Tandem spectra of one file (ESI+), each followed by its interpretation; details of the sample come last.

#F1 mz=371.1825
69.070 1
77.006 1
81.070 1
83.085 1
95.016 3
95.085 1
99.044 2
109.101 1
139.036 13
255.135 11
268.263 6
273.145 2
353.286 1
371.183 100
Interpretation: C20H28NaO5+; most likely C20H28O5 as [M+Na]+. No structure assigned. Class: Prenol lipids. Retention time: 5.1 min.
Ranked candidates for C20H28O5 [M+Na]+: CC(C)C1=C2CCC(C)(OC(=O)C3(C)OC3C)C(=O)CC2(C)CC1=O (16%); CC=C(CO)C(=O)OC1CC(C)C2(C)CC3=C(C)C(=O)OC3CC2C1 (9%); CC(C)C1=C2CCC(C)(OC(=O)C3OC3(C)C)C(=O)CC2(C)CC1=O (4%); other (71%)
Assigned peaks: 69.070 C5H9+; 81.070 C6H9+; 83.085 C6H11+; 95.085 C7H11+; 99.044 C5H7O2+; 109.101 C8H13+; 139.036 C5H8NaO3+; 255.135 C15H20NaO2+; 371.183 C20H28NaO5+ (precursor)

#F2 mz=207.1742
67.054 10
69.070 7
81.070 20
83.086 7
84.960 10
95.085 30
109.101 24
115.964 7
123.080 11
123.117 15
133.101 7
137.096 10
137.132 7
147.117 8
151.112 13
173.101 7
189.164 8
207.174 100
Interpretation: The ion is C14H23O+. Retention time: 5.4 min.
Assigned peaks: 67.054 C5H7+; 69.070 C5H9+; 81.070 C6H9+; 83.086 C6H11+; 95.085 C7H11+; 109.101 C8H13+; 123.080 C8H11O+; 123.117 C9H15+; 133.101 C10H13+; 137.096 C9H13O+; 137.132 C10H17+; 147.117 C11H15+; 151.112 C10H15O+; 189.164 C14H21+; 207.174 C14H23O+ (precursor)

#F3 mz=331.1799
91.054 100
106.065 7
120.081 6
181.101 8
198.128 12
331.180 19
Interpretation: C22H23N2O+; most likely C22H22N2O as [M+H]+. No structure assigned. Retention time: 5.0 min.
Assigned peaks: 91.054 C7H7+; 106.065 C7H8N+; 120.081 C8H10N+; 181.101 C14H13+; 198.128 C14H16N+; 331.180 C22H23N2O+ (precursor)

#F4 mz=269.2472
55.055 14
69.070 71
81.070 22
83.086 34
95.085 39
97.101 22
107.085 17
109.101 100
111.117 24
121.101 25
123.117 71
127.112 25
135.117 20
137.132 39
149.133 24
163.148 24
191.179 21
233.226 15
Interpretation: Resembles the [M+H]+ spectrum of FA 18:1 (m/z 283.2632); the precursor differs by -CH2. That gives C17H32O2 ([M+H]+). Likely change: one CH2 fewer (demethylated form or lower homolog). Treat the relationship as a lead only. Retention time: 5.5 min.
Assigned peaks: 55.055 C4H7+; 69.070 C5H9+; 81.070 C6H9+; 83.086 C6H11+; 95.085 C7H11+; 97.101 C7H13+; 107.085 C8H11+; 109.101 C8H13+; 111.117 C8H15+; 121.101 C9H13+; 123.117 C9H15+; 127.112 C8H15O+; 135.117 C10H15+; 137.132 C10H17+; 191.179 C14H23+; 233.226 C17H29+

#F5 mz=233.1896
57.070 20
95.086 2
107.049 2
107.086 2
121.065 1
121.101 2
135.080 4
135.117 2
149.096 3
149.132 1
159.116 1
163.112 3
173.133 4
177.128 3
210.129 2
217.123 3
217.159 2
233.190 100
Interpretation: The ion is C16H25O+. Retention time: 5.4 min.
Assigned peaks: 57.070 C4H9+; 95.086 C7H11+; 107.049 C7H7O+; 107.086 C8H11+; 121.065 C8H9O+; 121.101 C9H13+; 135.080 C9H11O+; 135.117 C10H15+; 149.096 C10H13O+; 149.132 C11H17+; 159.116 C12H15+; 163.112 C11H15O+; 173.133 C13H17+; 177.128 C12H17O+; 217.159 C15H21O+; 233.190 C16H25O+ (precursor)

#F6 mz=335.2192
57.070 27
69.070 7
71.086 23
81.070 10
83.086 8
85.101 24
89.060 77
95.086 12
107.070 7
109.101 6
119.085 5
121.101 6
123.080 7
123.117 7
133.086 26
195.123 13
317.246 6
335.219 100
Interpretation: The ion is C18H32NaO4+. Another ion of the same compound would help confirm this. Retention time: 5.3 min.
Assigned peaks: 57.070 C4H9+; 69.070 C5H9+; 71.086 C5H11+; 81.070 C6H9+; 83.086 C6H11+; 85.101 C6H13+; 95.086 C7H11+; 107.070 C4H11O3+; 109.101 C8H13+; 119.085 C9H11+; 121.101 C9H13+; 123.080 C8H11O+; 123.117 C9H15+; 335.219 C18H32NaO4+ (precursor)

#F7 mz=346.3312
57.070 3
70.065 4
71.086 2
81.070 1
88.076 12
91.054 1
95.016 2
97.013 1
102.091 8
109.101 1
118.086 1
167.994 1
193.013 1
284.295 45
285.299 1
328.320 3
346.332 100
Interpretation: The ion is C20H44NO3+. Retention time: 4.9 min.
Assigned peaks: 57.070 C4H9+; 70.065 C4H8N+; 88.076 C4H10NO+; 102.091 C5H12NO+; 284.295 C18H38NO+; 328.320 C20H42NO2+; 346.332 C20H44NO3+ (precursor)

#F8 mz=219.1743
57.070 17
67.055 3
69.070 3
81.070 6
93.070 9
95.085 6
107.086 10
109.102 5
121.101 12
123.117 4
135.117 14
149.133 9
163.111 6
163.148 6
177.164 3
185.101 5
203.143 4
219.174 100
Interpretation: The ion is C15H23O+. Retention time: 5.5 min.
Assigned peaks: 57.070 C4H9+; 67.055 C5H7+; 69.070 C5H9+; 81.070 C6H9+; 93.070 C7H9+; 95.085 C7H11+; 107.086 C8H11+; 109.102 C8H13+; 121.101 C9H13+; 123.117 C9H15+; 135.117 C10H15+; 149.133 C11H17+; 163.111 C11H15O+; 163.148 C12H19+; 177.164 C13H21+; 203.143 C14H19O+; 219.174 C15H23O+ (precursor)

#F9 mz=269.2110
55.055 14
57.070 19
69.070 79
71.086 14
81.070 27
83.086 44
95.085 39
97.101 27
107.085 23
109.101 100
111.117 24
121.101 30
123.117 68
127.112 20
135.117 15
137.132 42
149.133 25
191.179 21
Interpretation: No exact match. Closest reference: FA 16:1 ([M+H]+ 255.2319), shifted by +13.9793 (+O -H2). Ion C16H29O3+, neutral C16H28O3. Suggests CH2 oxidized to a carbonyl. The formula is firmer than the structure. Retention time: 5.5 min.
Assigned peaks: 55.055 C4H7+; 57.070 C4H9+; 69.070 C5H9+; 71.086 C5H11+; 81.070 C6H9+; 83.086 C6H11+; 95.085 C7H11+; 97.101 C7H13+; 107.085 C8H11+; 109.101 C8H13+; 111.117 C8H15+; 121.101 C9H13+; 123.117 C9H15+; 127.112 C8H15O+; 135.117 C10H15+; 137.132 C10H17+; 149.133 C11H17+

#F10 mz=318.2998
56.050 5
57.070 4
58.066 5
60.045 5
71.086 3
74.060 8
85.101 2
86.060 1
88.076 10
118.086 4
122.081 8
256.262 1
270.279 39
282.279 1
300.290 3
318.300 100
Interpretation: The ion is C18H40NO3+. Class: Organonitrogen compounds. Retention time: 4.9 min.
Assigned peaks: 56.050 C3H6N+; 57.070 C4H9+; 58.066 C3H8N+; 60.045 C2H6NO+; 71.086 C5H11+; 74.060 C3H8NO+; 85.101 C6H13+; 88.076 C4H10NO+; 118.086 C5H12NO2+; 122.081 C4H12NO3+; 270.279 C17H36NO+; 300.290 C18H38NO2+; 318.300 C18H40NO3+ (precursor)

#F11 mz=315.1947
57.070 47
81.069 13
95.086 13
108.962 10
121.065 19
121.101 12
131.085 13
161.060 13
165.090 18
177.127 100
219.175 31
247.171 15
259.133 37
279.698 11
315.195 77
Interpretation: The ion is C20H27O3+. Retention time: 5.5 min.
Assigned peaks: 57.070 C4H9+; 81.069 C6H9+; 95.086 C7H11+; 121.065 C8H9O+; 121.101 C9H13+; 131.085 C10H11+; 161.060 C10H9O2+; 165.090 C10H13O2+; 177.127 C12H17O+; 219.175 C15H23O+; 259.133 C16H19O3+; 315.195 C20H27O3+ (precursor)

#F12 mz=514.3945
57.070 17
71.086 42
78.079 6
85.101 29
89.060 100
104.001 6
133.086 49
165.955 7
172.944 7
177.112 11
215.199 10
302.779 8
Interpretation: C25H56NO9+; most likely C25H52O9 as [M+NH4]+. No structure assigned. Class: Organooxygen compounds. Retention time: 5.0 min.
Ranked candidates for C25H52O9 [M+NH4]+: CCCCCCCCCOCCOCCOCCOCCOCCOCCOCCOCCO (46%); CC(C)CCCCCCOCCOCCOCCOCCOCCOCCOCCOCCO (in silico) (3%); other (51%)
Assigned peaks: 57.070 C4H9+; 71.086 C5H11+; 85.101 C6H13+; 89.060 C4H9O2+; 133.086 C6H13O3+; 177.112 C8H17O4+

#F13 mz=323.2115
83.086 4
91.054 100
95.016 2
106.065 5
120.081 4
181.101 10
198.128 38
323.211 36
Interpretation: C21H27N2O+; most likely C21H26N2O as [M+H]+. No structure assigned. Class: Benzene and substituted derivatives. Retention time: 5.3 min.
Ranked candidates for C21H26N2O [M+H]+: 3-Cyclohexyl-1,1-dibenzylurea, O=C(NC1CCCCC1)N(Cc1ccccc1)Cc1ccccc1 (35%); other (65%)
Assigned peaks: 83.086 C6H11+; 91.054 C7H7+; 106.065 C7H8N+; 120.081 C8H10N+; 181.101 C14H13+; 198.128 C14H16N+; 323.211 C21H27N2O+ (precursor)

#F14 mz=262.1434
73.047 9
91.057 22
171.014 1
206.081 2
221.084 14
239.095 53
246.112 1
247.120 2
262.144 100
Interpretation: Not annotated. Retention time: 5.4 min.

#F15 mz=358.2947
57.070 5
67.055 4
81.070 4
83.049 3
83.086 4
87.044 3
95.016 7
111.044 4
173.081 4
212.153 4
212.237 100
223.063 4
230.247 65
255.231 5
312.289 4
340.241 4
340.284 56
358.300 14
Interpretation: The ion is C20H40NO4+. Retention time: 5.3 min.
Assigned peaks: 57.070 C4H9+; 173.081 C8H13O4+; 212.237 C14H30N+; 230.247 C14H32NO+; 255.231 C16H31O2+; 312.289 C19H38NO2+; 340.284 C20H38NO3+

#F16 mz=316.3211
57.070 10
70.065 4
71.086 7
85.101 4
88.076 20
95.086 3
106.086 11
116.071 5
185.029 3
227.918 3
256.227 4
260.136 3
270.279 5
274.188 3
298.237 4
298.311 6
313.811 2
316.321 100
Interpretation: C19H42NO2+; most likely C19H41NO2 as [M+H]+. No structure assigned. Retention time: 5.2 min.
Ranked candidates: 2-[2-hydroxyethyl(pentadecyl)amino]ethanol, CCCCCCCCCCCCCCCN(CCO)CCO as [M+H]+ (43%); FA 19:0, CCCCCCCCCCCCCCCCCCC(=O)O as [M+NH4]+ (13%); Methyl stearate, CCCCCCCCCCCCCCCCCC(=O)OC as [M+NH4]+ (6%); other (38%)
Assigned peaks: 57.070 C4H9+; 70.065 C4H8N+; 71.086 C5H11+; 85.101 C6H13+; 88.076 C4H10NO+; 95.086 C7H11+; 106.086 C4H12NO2+; 270.279 C17H36NO+; 298.311 C19H40NO+; 316.321 C19H42NO2+ (precursor)

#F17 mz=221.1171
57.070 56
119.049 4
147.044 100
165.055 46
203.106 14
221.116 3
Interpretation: The ion is C13H17O3+. Class: Cinnamic acids and derivatives. Retention time: 5.0 min.
Assigned peaks: 57.070 C4H9+; 147.044 C9H7O2+; 165.055 C9H9O3+; 203.106 C13H15O2+; 221.116 C13H17O3+ (precursor)

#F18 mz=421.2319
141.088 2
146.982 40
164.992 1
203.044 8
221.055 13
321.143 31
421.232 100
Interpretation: C18H39NaO7P+; most likely C18H39O7P as [M+Na]+. No structure assigned. Class: Organic phosphoric acids and derivatives. Retention time: 5.4 min.
Ranked candidates for C18H39O7P [M+Na]+: Tri(butoxyethyl)phosphate, CCCCOCCOP(=O)(OCCOCCCC)OCCOCCCC (17%); other (83%)
Assigned peaks: 141.088 C6H14NaO2+; 146.982 C2H5NaO4P+; 203.044 C6H13NaO4P+; 221.055 C6H15NaO5P+; 321.143 C12H27NaO6P+; 421.232 C18H39NaO7P+ (precursor)

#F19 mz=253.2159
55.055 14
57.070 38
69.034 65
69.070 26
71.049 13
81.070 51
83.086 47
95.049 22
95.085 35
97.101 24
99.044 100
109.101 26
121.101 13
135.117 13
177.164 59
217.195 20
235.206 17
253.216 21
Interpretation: C16H29O2+; most likely C16H28O2 as [M+H]+. No structure assigned. Retention time: 5.4 min.
Assigned peaks: 55.055 C4H7+; 57.070 C4H9+; 69.034 C4H5O+; 69.070 C5H9+; 71.049 C4H7O+; 81.070 C6H9+; 83.086 C6H11+; 95.049 C6H7O+; 95.085 C7H11+; 97.101 C7H13+; 99.044 C5H7O2+; 109.101 C8H13+; 121.101 C9H13+; 135.117 C10H15+; 177.164 C13H21+; 217.195 C16H25+; 235.206 C16H27O+; 253.216 C16H29O2+ (precursor)

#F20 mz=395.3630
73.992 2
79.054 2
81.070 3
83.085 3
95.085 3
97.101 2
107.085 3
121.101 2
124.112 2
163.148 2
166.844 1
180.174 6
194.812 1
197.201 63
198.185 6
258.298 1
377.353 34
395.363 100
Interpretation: Tentative composition C24H47N2O2+. Retention time: 5.1 min.
Assigned peaks: 81.070 C6H9+; 83.085 C6H11+; 95.085 C7H11+; 107.085 C8H11+; 180.174 C12H22N+; 197.201 C12H25N2+; 198.185 C12H24NO+; 377.353 C24H45N2O+; 395.363 C24H47N2O2+ (precursor)

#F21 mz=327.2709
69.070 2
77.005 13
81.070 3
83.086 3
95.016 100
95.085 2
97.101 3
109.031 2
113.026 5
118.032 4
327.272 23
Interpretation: Unassigned. Retention time: 5.4 min.

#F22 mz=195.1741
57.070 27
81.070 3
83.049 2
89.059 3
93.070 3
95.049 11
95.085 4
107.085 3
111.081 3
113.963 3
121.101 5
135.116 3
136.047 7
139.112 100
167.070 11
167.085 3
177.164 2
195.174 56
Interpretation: The ion is C13H23O+. Retention time: 4.8 min.
Assigned peaks: 57.070 C4H9+; 95.049 C6H7O+; 121.101 C9H13+; 139.112 C9H15O+; 195.174 C13H23O+ (precursor)

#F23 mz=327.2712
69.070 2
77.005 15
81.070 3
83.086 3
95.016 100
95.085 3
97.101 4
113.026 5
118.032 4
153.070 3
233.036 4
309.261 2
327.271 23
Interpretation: Not annotated. Retention time: 5.2 min.

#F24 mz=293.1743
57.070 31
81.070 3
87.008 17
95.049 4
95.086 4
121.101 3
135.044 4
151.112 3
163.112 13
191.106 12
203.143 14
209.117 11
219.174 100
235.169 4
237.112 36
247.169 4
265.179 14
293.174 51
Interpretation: The ion is C17H25O4+. Retention time: 5.0 min.
Assigned peaks: 57.070 C4H9+; 87.008 C3H3O3+; 95.049 C6H7O+; 95.086 C7H11+; 135.044 C8H7O2+; 163.112 C11H15O+; 191.106 C12H15O2+; 203.143 C14H19O+; 209.117 C12H17O3+; 219.174 C15H23O+; 237.112 C13H17O4+; 247.169 C16H23O2+; 265.179 C16H25O3+; 293.174 C17H25O4+ (precursor)

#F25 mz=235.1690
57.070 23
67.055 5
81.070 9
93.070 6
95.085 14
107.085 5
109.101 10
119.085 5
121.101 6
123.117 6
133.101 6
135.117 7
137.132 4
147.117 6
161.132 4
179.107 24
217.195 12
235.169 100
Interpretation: C15H23O2+; most likely C15H22O2 as [M+H]+. No structure assigned. Retention time: 5.3 min.
Ranked candidates for C15H22O2 [M+H]+: 3,5-Ditert-butyl-4-hydroxybenzaldehyde, CC(C)(C)c1cc(C=O)cc(C(C)(C)C)c1O (22%); 3,5-Di-tert-butylsalicylaldehyde, CC(C)(C)c1cc(C=O)c(O)c(C(C)(C)C)c1 (13%); 3,5-Di-tert-butylbenzoic acid, CC(C)(C)c1cc(C(=O)O)cc(C(C)(C)C)c1 (4%); other (61%)
Assigned peaks: 57.070 C4H9+; 67.055 C5H7+; 81.070 C6H9+; 93.070 C7H9+; 95.085 C7H11+; 107.085 C8H11+; 109.101 C8H13+; 119.085 C9H11+; 121.101 C9H13+; 123.117 C9H15+; 133.101 C10H13+; 135.117 C10H15+; 137.132 C10H17+; 147.117 C11H15+; 161.132 C12H17+; 179.107 C11H15O2+; 235.169 C15H23O2+ (precursor)

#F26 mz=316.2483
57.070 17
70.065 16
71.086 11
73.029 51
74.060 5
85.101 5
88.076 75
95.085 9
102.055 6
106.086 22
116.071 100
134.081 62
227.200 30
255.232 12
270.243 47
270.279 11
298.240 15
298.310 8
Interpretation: The ion is C17H34NO4+. Class: Fatty Acyls. Retention time: 5.1 min.
Assigned peaks: 57.070 C4H9+; 70.065 C4H8N+; 71.086 C5H11+; 73.029 C3H5O2+; 74.060 C3H8NO+; 85.101 C6H13+; 88.076 C4H10NO+; 95.085 C7H11+; 102.055 C4H8NO2+; 106.086 C4H12NO2+; 116.071 C5H10NO2+; 134.081 C5H12NO3+; 227.200 C14H27O2+; 255.232 C16H31O2+; 270.243 C16H32NO2+

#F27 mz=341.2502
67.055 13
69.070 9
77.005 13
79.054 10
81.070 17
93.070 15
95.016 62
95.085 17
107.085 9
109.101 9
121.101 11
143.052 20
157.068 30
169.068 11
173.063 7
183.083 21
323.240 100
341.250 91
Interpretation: Formula only (level 4): ion C20H37O2S+; adduct uncertain. Retention time: 5.4 min.
Assigned peaks: 67.055 C5H7+; 69.070 C5H9+; 77.005 C2H5OS+; 79.054 C6H7+; 81.070 C6H9+; 93.070 C7H9+; 95.016 C2H7O2S+; 95.085 C7H11+; 107.085 C8H11+; 109.101 C8H13+; 121.101 C9H13+; 143.052 C7H11OS+; 157.068 C8H13OS+; 169.068 C9H13OS+; 173.063 C8H13O2S+; 183.083 C10H15OS+; 323.240 C20H35OS+; 341.250 C20H37O2S+ (precursor)

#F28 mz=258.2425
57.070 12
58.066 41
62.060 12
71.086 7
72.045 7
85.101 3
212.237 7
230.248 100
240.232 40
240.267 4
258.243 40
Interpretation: C15H32NO2+; most likely C15H31NO2 as [M+H]+. No structure assigned. Class: Carboxylic acids and derivatives. Retention time: 5.4 min.
Ranked candidates for C15H31NO2 [M+H]+: CCCCCCCCCCCCN(C=O)CCO (in silico) (20%); other (80%)
Assigned peaks: 57.070 C4H9+; 58.066 C3H8N+; 62.060 C2H8NO+; 71.086 C5H11+; 72.045 C3H6NO+; 212.237 C14H30N+; 230.248 C14H32NO+; 240.232 C15H30NO+; 258.243 C15H32NO2+ (precursor)

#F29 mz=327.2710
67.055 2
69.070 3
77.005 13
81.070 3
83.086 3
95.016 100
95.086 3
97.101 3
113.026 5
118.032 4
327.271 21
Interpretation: No confident match or formula. Retention time: 4.9 min.

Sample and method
Instrument: Q Exactive
This injection: run type: blank
Study: Bacteriophage
